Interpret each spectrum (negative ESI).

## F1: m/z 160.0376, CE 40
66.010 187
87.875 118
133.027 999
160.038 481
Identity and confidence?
C5H2N7-; most likely C5H3N7 as [M-H]-. No structure assigned. Estimated probability 0.91. Retention 338 s.
Possible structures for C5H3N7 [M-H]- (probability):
- N#Cc1nnc2ncnn2c1N: 28%
- 8-diazopurin-6-amine, [N-]=[N+]=C1N=c2ncnc(N)c2=N1: 8%
- c1nc2nnc3[nH]cnc3n2n1: 5%
- something else: 59%

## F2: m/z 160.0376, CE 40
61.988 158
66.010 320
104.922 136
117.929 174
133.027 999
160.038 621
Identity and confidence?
Composition C5H2N7-; not identified further. Estimated probability 1.00. Retention 301 s.

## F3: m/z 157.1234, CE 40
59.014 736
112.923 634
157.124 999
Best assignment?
C9H17O2-; most likely C9H18O2 as [M-H]-. No structure assigned. Estimated probability 0.98. Retention 115 s.
Assigned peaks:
- 59.014 C2H3O2- loss of C7H14
- 157.124 C9H17O2- precursor
Possible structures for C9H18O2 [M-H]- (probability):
- 3-ethyl-3,4-dimethylpentanoic acid, CCC(C)(CC(=O)O)C(C)C: 4%
- 3,5,5-trimethyl-hexanoic acid, CC(CC(=O)O)CC(C)(C)C: 4%
- Heptyl acetate, CCCCCCCOC(C)=O: 4%
- something else: 88%

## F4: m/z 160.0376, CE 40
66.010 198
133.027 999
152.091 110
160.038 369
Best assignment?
C5H2N7-; most likely C5H3N7 as [M-H]-. No structure assigned. Estimated probability 0.91. Retention 331 s.
Possible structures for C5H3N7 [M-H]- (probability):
- N#Cc1nnc2ncnn2c1N: 32%
- 8-diazopurin-6-amine, [N-]=[N+]=C1N=c2ncnc(N)c2=N1: 7%
- c1nc2nnc3[nH]cnc3n2n1: 4%
- something else: 57%

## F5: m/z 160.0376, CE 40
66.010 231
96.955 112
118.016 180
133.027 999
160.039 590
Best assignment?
C5H2N7-; most likely C5H3N7 as [M-H]-. No structure assigned. Estimated probability 0.99. Retention 363 s.
Possible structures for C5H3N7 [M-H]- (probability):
- N#CNc1nc(N)nc(C#N)n1 (in silico): 13%
- [4-(cyanoamino)-1,3,5-triazin-2-yl]cyanamide, N#CNc1ncnc(NC#N)n1: 6%
- N#Cc1nnc2ncnn2c1N: 4%
- N#Cc1nc(-n2cnnc2)n[nH]1 (in silico): 3%
- something else: 74%

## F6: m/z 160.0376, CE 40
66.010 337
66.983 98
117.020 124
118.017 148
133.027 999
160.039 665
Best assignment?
C5H2N7-; most likely C5H3N7 as [M-H]-. No structure assigned. Estimated probability 0.98. Retention 355 s.
Possible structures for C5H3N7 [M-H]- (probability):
- N#CNc1nc(N)nc(C#N)n1 (in silico): 13%
- [4-(cyanoamino)-1,3,5-triazin-2-yl]cyanamide, N#CNc1ncnc(NC#N)n1: 6%
- N#Cc1nnc2ncnn2c1N: 4%
- N#Cc1nc(-n2cnnc2)n[nH]1 (in silico): 3%
- something else: 74%

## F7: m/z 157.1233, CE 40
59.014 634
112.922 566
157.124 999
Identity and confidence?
C9H17O2-; most likely C9H18O2 as [M-H]-. No structure assigned. Estimated probability 0.98. Retention 443 s.
Assigned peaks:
- 59.014 C2H3O2- loss of C7H14
- 157.124 C9H17O2- precursor
Possible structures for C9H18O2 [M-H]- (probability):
- 3-ethyl-3,4-dimethylpentanoic acid, CCC(C)(CC(=O)O)C(C)C: 4%
- 3,5,5-trimethyl-hexanoic acid, CC(CC(=O)O)CC(C)(C)C: 4%
- Heptyl acetate, CCCCCCCOC(C)=O: 4%
- something else: 88%

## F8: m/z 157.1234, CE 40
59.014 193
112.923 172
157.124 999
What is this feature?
C9H17O2-; most likely C9H18O2 as [M-H]-. No structure assigned. Estimated probability 0.98. Retention 36 s.
Assigned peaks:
- 59.014 C2H3O2- loss of C7H14
- 157.124 C9H17O2- precursor
Possible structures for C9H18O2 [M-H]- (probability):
- 3-ethyl-3,4-dimethylpentanoic acid, CCC(C)(CC(=O)O)C(C)C: 4%
- 3,5,5-trimethyl-hexanoic acid, CC(CC(=O)O)CC(C)(C)C: 4%
- Heptyl acetate, CCCCCCCOC(C)=O: 4%
- something else: 88%

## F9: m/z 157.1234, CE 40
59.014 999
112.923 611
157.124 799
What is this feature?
C9H17O2-; most likely C9H18O2 as [M-H]-. No structure assigned. Estimated probability 0.98. Retention 297 s.
Assigned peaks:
- 59.014 C2H3O2- loss of C7H14
- 157.124 C9H17O2- precursor
Possible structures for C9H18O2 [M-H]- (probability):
- 3-ethyl-3,4-dimethylpentanoic acid, CCC(C)(CC(=O)O)C(C)C: 4%
- 3,5,5-trimethyl-hexanoic acid, CC(CC(=O)O)CC(C)(C)C: 4%
- Heptyl acetate, CCCCCCCOC(C)=O: 4%
- something else: 88%

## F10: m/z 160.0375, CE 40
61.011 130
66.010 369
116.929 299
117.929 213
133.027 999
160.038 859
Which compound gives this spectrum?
C5H2N7-; most likely C5H3N7 as [M-H]-. No structure assigned. Estimated probability 0.97. Retention 185 s.
Possible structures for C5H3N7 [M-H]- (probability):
- N#CNc1nc(N)nc(C#N)n1 (in silico): 6%
- N#Cc1nc(-n2cnnc2)n[nH]1 (in silico): 5%
- something else: 89%

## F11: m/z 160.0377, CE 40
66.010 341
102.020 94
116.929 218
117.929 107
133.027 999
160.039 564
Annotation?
C5H2N7-; most likely C5H3N7 as [M-H]-. No structure assigned. Estimated probability 0.97. Retention 126 s.
Possible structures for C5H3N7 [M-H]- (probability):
- N#CNc1nc(N)nc(C#N)n1 (in silico): 6%
- N#Cc1nc(-n2cnnc2)n[nH]1 (in silico): 5%
- something else: 89%

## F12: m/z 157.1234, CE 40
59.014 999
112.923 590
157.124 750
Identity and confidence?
C9H17O2-; most likely C9H18O2 as [M-H]-. No structure assigned. Estimated probability 0.98. Retention 385 s.
Assigned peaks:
- 59.014 C2H3O2- loss of C7H14
- 157.124 C9H17O2- precursor
Possible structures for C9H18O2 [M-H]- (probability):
- 3-ethyl-3,4-dimethylpentanoic acid, CCC(C)(CC(=O)O)C(C)C: 4%
- 3,5,5-trimethyl-hexanoic acid, CC(CC(=O)O)CC(C)(C)C: 4%
- Heptyl acetate, CCCCCCCOC(C)=O: 4%
- something else: 88%

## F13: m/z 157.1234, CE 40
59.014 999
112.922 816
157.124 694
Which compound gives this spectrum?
C9H17O2-; most likely C9H18O2 as [M-H]-. No structure assigned. Estimated probability 0.98. Retention 126 s.
Assigned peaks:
- 59.014 C2H3O2- loss of C7H14
- 157.124 C9H17O2- precursor
Possible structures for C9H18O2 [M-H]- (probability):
- 3-ethyl-3,4-dimethylpentanoic acid, CCC(C)(CC(=O)O)C(C)C: 4%
- 3,5,5-trimethyl-hexanoic acid, CC(CC(=O)O)CC(C)(C)C: 4%
- Heptyl acetate, CCCCCCCOC(C)=O: 4%
- something else: 88%

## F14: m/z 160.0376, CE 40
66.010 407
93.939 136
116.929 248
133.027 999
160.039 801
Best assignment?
C5H2N7-; most likely C5H3N7 as [M-H]-. No structure assigned. Estimated probability 0.97. Retention 175 s.
Possible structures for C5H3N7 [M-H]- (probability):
- N#CNc1nc(N)nc(C#N)n1 (in silico): 6%
- N#Cc1nc(-n2cnnc2)n[nH]1 (in silico): 5%
- something else: 89%

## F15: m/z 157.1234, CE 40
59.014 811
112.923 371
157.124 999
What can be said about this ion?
C9H17O2-; most likely C9H18O2 as [M-H]-. No structure assigned. Estimated probability 0.98. Retention 403 s.
Assigned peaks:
- 59.014 C2H3O2- loss of C7H14
- 157.124 C9H17O2- precursor
Possible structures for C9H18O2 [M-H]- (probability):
- 3-ethyl-3,4-dimethylpentanoic acid, CCC(C)(CC(=O)O)C(C)C: 4%
- 3,5,5-trimethyl-hexanoic acid, CC(CC(=O)O)CC(C)(C)C: 4%
- Heptyl acetate, CCCCCCCOC(C)=O: 4%
- something else: 88%

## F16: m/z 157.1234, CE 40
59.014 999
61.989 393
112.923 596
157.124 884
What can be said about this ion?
Composition C9H17O2-; not identified further. Estimated probability 1.00. Retention 121 s.
Assigned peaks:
- 59.014 C2H3O2- loss of C7H14
- 157.124 C9H17O2- precursor

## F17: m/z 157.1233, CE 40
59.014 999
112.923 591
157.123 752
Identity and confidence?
C9H17O2-; most likely C9H18O2 as [M-H]-. No structure assigned. Estimated probability 0.98. Retention 420 s.
Assigned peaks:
- 59.014 C2H3O2- loss of C7H14
- 157.123 C9H17O2- precursor
Possible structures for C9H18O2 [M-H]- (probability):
- 3-ethyl-3,4-dimethylpentanoic acid, CCC(C)(CC(=O)O)C(C)C: 4%
- 3,5,5-trimethyl-hexanoic acid, CC(CC(=O)O)CC(C)(C)C: 4%
- Heptyl acetate, CCCCCCCOC(C)=O: 4%
- something else: 88%

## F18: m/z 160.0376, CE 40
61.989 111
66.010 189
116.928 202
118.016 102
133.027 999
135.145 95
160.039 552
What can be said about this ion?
Composition C5H2N7-; not identified further. Estimated probability 0.98. Retention 140 s.

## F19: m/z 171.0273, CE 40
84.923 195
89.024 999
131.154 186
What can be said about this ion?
Composition C5H8NaO5-; not identified further. This ion alone may not settle the call. Estimated probability 0.93. Retention 189 s.
Assigned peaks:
- 89.024 C3H5O3- loss of C2H3NaO2

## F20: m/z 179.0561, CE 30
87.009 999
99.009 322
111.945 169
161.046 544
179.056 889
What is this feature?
C6H11O6-; most likely C6H12O6 as [M-H]-. No structure assigned. Estimated probability 0.90. Retention 186 s.
Assigned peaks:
- 87.009 C3H3O3- loss of C3H8O3
- 99.009 C4H3O3- loss of C2H8O3
- 161.046 C6H9O5- loss of H2O
- 179.056 C6H11O6- precursor
Possible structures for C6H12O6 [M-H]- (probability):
- myo-Inositol, OC1C(O)C(O)C(O)C(O)C1O: 34%
- something else: 66%

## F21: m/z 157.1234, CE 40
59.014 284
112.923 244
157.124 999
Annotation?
C9H17O2-; most likely C9H18O2 as [M-H]-. No structure assigned. Estimated probability 0.98. Retention 63 s.
Assigned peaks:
- 59.014 C2H3O2- loss of C7H14
- 157.124 C9H17O2- precursor
Possible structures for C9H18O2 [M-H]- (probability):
- 3-ethyl-3,4-dimethylpentanoic acid, CCC(C)(CC(=O)O)C(C)C: 4%
- 3,5,5-trimethyl-hexanoic acid, CC(CC(=O)O)CC(C)(C)C: 4%
- Heptyl acetate, CCCCCCCOC(C)=O: 4%
- something else: 88%

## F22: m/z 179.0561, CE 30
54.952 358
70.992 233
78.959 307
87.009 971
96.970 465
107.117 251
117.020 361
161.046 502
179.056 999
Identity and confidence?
C6H11O6-; most likely C6H12O6 as [M-H]-. No structure assigned. Estimated probability 0.95. Retention 364 s.
Assigned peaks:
- 87.009 C3H3O3- loss of C3H8O3
- 117.020 C4H5O4- loss of C2H6O2
- 161.046 C6H9O5- loss of H2O
- 179.056 C6H11O6- precursor

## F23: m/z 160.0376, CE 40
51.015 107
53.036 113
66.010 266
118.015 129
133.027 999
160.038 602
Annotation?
C5H2N7-; most likely C5H3N7 as [M-H]-. No structure assigned. Estimated probability 0.98. Retention 411 s.
Possible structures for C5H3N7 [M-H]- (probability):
- N#CNc1nc(N)nc(C#N)n1 (in silico): 13%
- [4-(cyanoamino)-1,3,5-triazin-2-yl]cyanamide, N#CNc1ncnc(NC#N)n1: 6%
- N#Cc1nnc2ncnn2c1N: 4%
- N#Cc1nc(-n2cnnc2)n[nH]1 (in silico): 3%
- something else: 74%

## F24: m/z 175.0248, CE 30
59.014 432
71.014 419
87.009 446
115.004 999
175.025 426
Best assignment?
Composition C6H7O6-; not identified further. Class: Dihydrofurans. Estimated probability 1.00. Retention 272 s.
Assigned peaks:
- 59.014 C2H3O2-
- 71.014 C3H3O2-
- 87.009 C3H3O3- loss of C3H4O3
- 115.004 C4H3O4- loss of C2H4O2
- 175.025 C6H7O6- precursor

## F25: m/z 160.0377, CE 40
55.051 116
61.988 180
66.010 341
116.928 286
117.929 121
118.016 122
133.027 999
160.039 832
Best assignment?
Composition C5H2N7-; not identified further. Estimated probability 0.98. Retention 115 s.

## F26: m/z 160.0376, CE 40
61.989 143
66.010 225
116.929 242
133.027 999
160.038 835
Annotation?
Composition C5H2N7-; not identified further. Estimated probability 0.98. Retention 165 s.

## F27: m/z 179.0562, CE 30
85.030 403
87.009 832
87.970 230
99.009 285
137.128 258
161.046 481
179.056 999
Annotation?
C6H11O6-; most likely C6H12O6 as [M-H]-. No structure assigned. Estimated probability 0.95. Retention 224 s.
Assigned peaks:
- 85.030 C4H5O2- loss of C2H6O4
- 87.009 C3H3O3- loss of C3H8O3
- 99.009 C4H3O3- loss of C2H8O3
- 161.046 C6H9O5- loss of H2O
- 179.056 C6H11O6- precursor
Possible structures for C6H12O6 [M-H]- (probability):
- myo-Inositol, OC1C(O)C(O)C(O)C(O)C1O: 37%
- something else: 63%

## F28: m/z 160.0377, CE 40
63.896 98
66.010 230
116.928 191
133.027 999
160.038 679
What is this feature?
C5H2N7-; most likely C5H3N7 as [M-H]-. No structure assigned. Estimated probability 0.97. Retention 259 s.
Possible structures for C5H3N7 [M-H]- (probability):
- N#CNc1nc(N)nc(C#N)n1 (in silico): 6%
- N#Cc1nc(-n2cnnc2)n[nH]1 (in silico): 5%
- something else: 89%

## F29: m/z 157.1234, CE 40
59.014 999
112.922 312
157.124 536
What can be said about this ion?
C9H17O2-; most likely C9H18O2 as [M-H]-. No structure assigned. Estimated probability 0.98. Retention 138 s.
Assigned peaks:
- 59.014 C2H3O2- loss of C7H14
- 157.124 C9H17O2- precursor
Possible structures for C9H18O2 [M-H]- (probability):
- 3-ethyl-3,4-dimethylpentanoic acid, CCC(C)(CC(=O)O)C(C)C: 4%
- 3,5,5-trimethyl-hexanoic acid, CC(CC(=O)O)CC(C)(C)C: 4%
- Heptyl acetate, CCCCCCCOC(C)=O: 4%
- something else: 88%

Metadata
MS platform: Thermo Orbitrap Exploris 120
This injection: run type: pooled QC; method: QC scan range m/z 150-400; material: Colon; chromatography: HILIC; Atlantis Premier BEH Z-HILIC Column (2.1 × 100 mm, 1.7 μm)
Title: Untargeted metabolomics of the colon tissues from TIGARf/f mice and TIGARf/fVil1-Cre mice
